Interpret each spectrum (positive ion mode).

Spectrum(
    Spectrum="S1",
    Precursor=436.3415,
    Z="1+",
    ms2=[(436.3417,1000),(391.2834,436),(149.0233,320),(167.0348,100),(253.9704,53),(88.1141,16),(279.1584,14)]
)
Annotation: Ion C26H46NO4+, likely [M+NH4]+ of C26H42O4; structure open. Likely class: Benzene and substituted derivatives. (p = 0.93). Eluted at 3.4 min.
Annotated peaks: 149.0233 C8H5O3+; 167.0348 C8H7O4+; 391.2834 C24H39O4+ (loss of C2H7N); 436.3417 C26H46NO4+ (precursor)

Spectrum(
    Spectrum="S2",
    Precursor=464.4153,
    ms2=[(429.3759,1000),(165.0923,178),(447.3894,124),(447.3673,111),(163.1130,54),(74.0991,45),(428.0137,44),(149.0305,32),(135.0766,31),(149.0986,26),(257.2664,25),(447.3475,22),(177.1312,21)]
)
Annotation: Unassigned. Eluted at 5.5 min.

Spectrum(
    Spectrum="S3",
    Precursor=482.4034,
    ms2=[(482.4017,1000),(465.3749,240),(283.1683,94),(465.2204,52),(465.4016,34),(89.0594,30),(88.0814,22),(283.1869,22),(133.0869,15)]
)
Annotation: Unassigned. Eluted at 1.7 min.

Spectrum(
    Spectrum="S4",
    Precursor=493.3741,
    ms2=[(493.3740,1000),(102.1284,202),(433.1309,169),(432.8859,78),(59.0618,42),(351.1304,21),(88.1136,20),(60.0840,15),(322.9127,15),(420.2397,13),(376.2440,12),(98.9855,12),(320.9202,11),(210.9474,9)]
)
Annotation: Not annotated. Eluted at 0.8 min.

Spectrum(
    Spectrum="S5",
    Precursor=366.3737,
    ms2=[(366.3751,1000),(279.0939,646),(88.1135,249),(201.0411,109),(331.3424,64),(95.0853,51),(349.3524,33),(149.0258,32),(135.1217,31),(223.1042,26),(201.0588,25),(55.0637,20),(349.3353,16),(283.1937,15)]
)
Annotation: Unknown. Eluted at 5.4 min.

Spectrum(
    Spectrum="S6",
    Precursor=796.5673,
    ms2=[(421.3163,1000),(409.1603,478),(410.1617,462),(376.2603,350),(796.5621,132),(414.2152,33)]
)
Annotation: Unassigned. Eluted at 0.6 min.

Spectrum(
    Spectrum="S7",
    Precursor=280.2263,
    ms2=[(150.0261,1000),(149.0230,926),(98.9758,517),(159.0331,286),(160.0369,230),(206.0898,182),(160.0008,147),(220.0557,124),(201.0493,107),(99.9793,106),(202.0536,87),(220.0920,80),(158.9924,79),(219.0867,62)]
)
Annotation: No annotation. Eluted at 1.2 min.

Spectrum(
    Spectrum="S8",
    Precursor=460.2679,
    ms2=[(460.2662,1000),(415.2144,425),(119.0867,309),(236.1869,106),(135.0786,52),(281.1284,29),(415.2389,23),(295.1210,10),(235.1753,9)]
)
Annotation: Not annotated. Eluted at 0.6 min.

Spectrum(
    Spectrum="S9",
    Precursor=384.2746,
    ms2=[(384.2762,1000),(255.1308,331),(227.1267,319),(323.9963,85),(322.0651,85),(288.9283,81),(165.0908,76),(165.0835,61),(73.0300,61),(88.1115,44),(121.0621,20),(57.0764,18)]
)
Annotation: Not annotated. Eluted at 2.7 min.

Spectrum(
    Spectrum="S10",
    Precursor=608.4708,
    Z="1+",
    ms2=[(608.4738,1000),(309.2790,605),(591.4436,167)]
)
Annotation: Ion C32H66NO9+, likely [M+NH4]+ of C32H62O9; structure open. Likely class: Fatty Acyls. (p = 1.00). Eluted at 2.9 min.
Chance of each structure for C32H62O9 [M+NH4]+: CCCCCCCCC=CCCCCCCCC(=O)OCCOCCOCCOCCOCCOCCOCCO (in silico), p=0.16; other, p=0.84
Annotated peaks: 309.2790 C20H37O2+; 591.4436 C32H63O9+ (loss of NH3); 608.4738 C32H66NO9+ (precursor)

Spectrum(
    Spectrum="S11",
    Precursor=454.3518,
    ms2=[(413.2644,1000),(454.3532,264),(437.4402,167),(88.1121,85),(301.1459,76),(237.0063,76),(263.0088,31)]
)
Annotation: Not annotated. Eluted at 4.7 min.

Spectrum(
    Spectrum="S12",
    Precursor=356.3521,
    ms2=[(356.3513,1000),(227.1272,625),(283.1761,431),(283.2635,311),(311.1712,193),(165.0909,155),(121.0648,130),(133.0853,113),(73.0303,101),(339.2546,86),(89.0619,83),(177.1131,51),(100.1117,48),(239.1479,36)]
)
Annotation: No confident match or formula. Eluted at 5.1 min.

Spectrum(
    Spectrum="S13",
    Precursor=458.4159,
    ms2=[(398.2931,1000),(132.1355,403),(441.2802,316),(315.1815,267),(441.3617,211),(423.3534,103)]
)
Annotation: No annotation. Eluted at 5.2 min.

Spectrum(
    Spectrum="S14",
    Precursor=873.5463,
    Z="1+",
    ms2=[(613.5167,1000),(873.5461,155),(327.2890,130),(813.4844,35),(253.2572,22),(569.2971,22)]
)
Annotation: [M+H]+ of PI 37:4, C46H81O13P. (p = 1.00). Eluted at 5.5 min.
Annotated peaks: 327.2890 C20H39O3+; 613.5167 C40H69O4+; 873.5461 C46H82O13P+ (precursor)

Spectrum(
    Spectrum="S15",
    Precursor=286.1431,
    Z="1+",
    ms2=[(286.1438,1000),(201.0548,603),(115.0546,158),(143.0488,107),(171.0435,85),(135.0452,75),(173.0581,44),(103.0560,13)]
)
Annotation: Putatively Piperine (C17H19NO3, [M+H]+): O=C(C=CC=Cc1ccc2c(c1)OCO2)N1CCCCC1. Class: Alkaloids and derivatives. Eluted at 0.6 min.
Annotated peaks: 115.0546 C9H7+ (loss of C8H13NO3); 143.0488 C10H7O+ (loss of C7H13NO2); 171.0435 C11H7O2+ (loss of C6H13NO); 201.0548 C12H9O3+ from *C(=O)C=CC=Cc1ccc2c(c1)OCO2; 286.1438 C17H20NO3+ (precursor)

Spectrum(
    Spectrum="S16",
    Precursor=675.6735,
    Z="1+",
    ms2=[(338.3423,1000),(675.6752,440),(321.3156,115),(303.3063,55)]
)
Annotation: Composition C44H87N2O2+; not identified further. Likely class: Fatty Acyls. (p = 0.98). Eluted at 4.5 min.
Annotated peaks: 303.3063 C22H39+; 321.3156 C22H41O+; 338.3423 C22H44NO+; 675.6752 C44H87N2O2+ (precursor)

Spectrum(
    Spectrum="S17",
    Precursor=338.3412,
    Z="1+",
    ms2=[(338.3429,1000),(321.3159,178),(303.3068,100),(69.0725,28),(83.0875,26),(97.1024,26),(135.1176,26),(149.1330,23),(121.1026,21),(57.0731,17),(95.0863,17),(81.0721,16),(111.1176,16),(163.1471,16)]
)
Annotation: Composition C22H44NO+; not identified further. Likely class: Fatty Acyls. (p = 0.99). Eluted at 4.5 min.
Annotated peaks: 95.0863 C7H11+; 111.1176 C8H15+; 135.1176 C10H15+; 149.1330 C11H17+ (loss of C11H27NO); 321.3159 C22H41O+ (loss of NH3); 338.3429 C22H44NO+ (precursor)

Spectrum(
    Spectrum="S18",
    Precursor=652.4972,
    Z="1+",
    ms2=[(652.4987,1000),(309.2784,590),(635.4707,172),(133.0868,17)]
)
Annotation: Ion C34H70NO10+, likely [M+NH4]+ of C34H66O10; structure open. (p = 0.99). Eluted at 2.9 min.
Chance of each structure for C34H66O10 [M+NH4]+: CCCCCCCCC=CCCCCCCCC(=O)OCCOCCOCCOCCOCCOCCOCCOCCO, p=0.46; other, p=0.54
Annotated peaks: 309.2784 C20H37O2+; 635.4707 C34H67O10+ (loss of NH3); 652.4987 C34H70NO10+ (precursor)

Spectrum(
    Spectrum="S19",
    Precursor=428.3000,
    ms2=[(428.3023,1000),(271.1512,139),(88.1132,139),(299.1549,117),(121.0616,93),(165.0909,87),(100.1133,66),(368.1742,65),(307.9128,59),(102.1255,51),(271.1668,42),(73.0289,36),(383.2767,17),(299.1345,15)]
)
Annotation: No confident match or formula. Eluted at 1.2 min.

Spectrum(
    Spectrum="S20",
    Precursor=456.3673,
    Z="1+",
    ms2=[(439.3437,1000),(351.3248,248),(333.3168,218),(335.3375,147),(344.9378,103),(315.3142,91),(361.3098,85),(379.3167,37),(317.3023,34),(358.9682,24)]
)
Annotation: Ion C26H50NO5+, likely [M+NH4]+ of C26H46O5; structure open. (p = 0.93). Eluted at 3.9 min.
Chance of each structure for C26H46O5 [M+NH4]+: CCCCCCCCCCCCCCCCCC=C1CC(CO)(COC(C)=O)OC1=O, p=0.46; other, p=0.54
Annotated peaks: 333.3168 C23H41O+ (loss of C3H9NO4); 351.3248 C23H43O2+ (loss of C3H7NO3); 361.3098 C24H41O2+ (loss of C2H9NO3); 439.3437 C26H47O5+ (loss of NH3)

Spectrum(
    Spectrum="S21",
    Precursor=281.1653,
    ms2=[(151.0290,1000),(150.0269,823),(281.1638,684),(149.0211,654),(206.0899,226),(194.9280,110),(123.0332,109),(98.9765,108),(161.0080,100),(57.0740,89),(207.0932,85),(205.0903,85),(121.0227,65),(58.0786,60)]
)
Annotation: Unknown. Eluted at 1.2 min.

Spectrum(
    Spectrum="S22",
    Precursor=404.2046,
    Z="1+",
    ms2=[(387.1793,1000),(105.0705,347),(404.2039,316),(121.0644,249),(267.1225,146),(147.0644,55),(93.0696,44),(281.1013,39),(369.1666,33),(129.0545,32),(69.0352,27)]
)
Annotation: Ion C22H30NO6+, likely [M+NH4]+ of C22H26O6; structure open. (p = 0.99). Eluted at 0.4 min.
Chance of each structure for C22H26O6 [M+NH4]+: Cc1ccc(C2OC3COC(c4ccc(C)cc4)OC3C(C(O)CO)O2)cc1, p=0.47; Cc1cccc(C2OC3COC(c4cccc(C)c4)OC3C(C(O)CO)O2)c1, p=0.06; Cc1ccccc1C1OC2COC(c3ccccc3C)OC2C(C(O)CO)O1, p=0.05; Cc1ccc(C2OCC(C3OC(c4ccc(C)cc4)OC3C(O)CO)O2)cc1, p=0.04; other, p=0.38
Annotated peaks: 93.0696 C7H9+; 105.0705 C8H9+; 121.0644 C8H9O+; 147.0644 C6H11O4+; 267.1225 C14H19O5+ (loss of C8H11NO); 387.1793 C22H27O6+ (loss of NH3); 404.2039 C22H30NO6+ (precursor)

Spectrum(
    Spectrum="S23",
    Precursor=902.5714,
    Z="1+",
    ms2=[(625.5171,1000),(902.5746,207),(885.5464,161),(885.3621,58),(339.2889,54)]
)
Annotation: Ion C47H85NO13P+, likely [M+NH4]+ of C47H81O13P; structure open. Likely class: Glycerophospholipids. (p = 1.00). Eluted at 5.3 min.
Annotated peaks: 339.2889 C21H39O3+; 885.5464 C47H82O13P+ (loss of NH3); 902.5746 C47H85NO13P+ (precursor)

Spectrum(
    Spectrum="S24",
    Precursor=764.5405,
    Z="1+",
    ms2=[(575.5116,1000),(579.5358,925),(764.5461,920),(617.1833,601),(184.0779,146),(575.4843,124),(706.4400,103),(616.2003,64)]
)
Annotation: phosphatidylserine; PS 34:0; C40H78NO10P; [M+H]+. Eluted at 5.4 min.
Annotated peaks: 579.5358 C37H71O4+ (loss of C3H8NO6P); 764.5461 C40H79NO10P+ (precursor)

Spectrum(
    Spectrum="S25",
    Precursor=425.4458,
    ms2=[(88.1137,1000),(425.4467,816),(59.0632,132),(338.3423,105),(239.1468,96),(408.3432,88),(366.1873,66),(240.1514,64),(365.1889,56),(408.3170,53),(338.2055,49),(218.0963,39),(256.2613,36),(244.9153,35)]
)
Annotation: Unknown. Eluted at 4.2 min.

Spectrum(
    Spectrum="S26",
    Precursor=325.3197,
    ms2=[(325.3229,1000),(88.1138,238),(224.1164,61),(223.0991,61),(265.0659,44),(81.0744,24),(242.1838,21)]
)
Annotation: No annotation. Eluted at 1.6 min.

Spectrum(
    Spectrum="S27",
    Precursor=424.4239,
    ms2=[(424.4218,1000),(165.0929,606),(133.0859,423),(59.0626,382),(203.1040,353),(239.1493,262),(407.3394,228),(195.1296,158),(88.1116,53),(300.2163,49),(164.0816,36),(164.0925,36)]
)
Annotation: No annotation. Eluted at 5.1 min.

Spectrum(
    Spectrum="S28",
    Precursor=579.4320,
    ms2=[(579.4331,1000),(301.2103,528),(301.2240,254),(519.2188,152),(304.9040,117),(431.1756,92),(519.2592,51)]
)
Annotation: No annotation. Eluted at 2.3 min.

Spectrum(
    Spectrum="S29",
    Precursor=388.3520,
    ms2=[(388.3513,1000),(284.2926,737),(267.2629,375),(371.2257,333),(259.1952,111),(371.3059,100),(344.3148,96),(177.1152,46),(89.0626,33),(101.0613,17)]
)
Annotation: No confident match or formula. Eluted at 5.4 min.

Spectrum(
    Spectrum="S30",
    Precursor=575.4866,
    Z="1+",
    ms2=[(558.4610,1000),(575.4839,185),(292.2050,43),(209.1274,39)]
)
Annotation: Composition C34H63N4O3+; not identified further. (p = 0.92). Eluted at 4.9 min.
Annotated peaks: 292.2050 C21H26N+; 558.4610 C34H60N3O3+ (loss of NH3); 575.4839 C34H63N4O3+ (precursor)

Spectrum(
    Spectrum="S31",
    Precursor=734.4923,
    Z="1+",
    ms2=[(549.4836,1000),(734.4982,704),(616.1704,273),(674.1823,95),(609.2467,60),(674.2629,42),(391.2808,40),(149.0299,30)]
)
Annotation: Lipid: PS 32:1 (C38H72NO10P, [M+H]+). Eluted at 5.1 min.

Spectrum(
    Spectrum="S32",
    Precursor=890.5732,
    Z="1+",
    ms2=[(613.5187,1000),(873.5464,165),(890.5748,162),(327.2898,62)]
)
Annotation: Ion C46H85NO13P+, likely [M+NH4]+ of C46H81O13P; structure open. Likely class: Glycerophospholipids. (p = 0.99). Eluted at 5.4 min.
Annotated peaks: 327.2898 C20H39O3+; 613.5187 C40H69O4+; 873.5464 C46H82O13P+ (loss of NH3); 890.5748 C46H85NO13P+ (precursor)

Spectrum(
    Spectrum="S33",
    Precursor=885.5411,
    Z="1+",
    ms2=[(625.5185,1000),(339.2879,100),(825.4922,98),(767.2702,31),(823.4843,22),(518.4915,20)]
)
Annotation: Ion C47H82O13P+, likely [M+H]+ of C47H81O13P; structure open. Likely class: Glycerophospholipids. (p = 0.95). Eluted at 5.3 min.
Annotated peaks: 339.2879 C21H39O3+; 825.4922 C44H74O12P+ (loss of C3H8O)

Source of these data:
Sample origin: Homo sapiens
Method: QTOF positive mode
Material: subcutaneous adipose tissue
Treatment: one hour after acute exercise
Study: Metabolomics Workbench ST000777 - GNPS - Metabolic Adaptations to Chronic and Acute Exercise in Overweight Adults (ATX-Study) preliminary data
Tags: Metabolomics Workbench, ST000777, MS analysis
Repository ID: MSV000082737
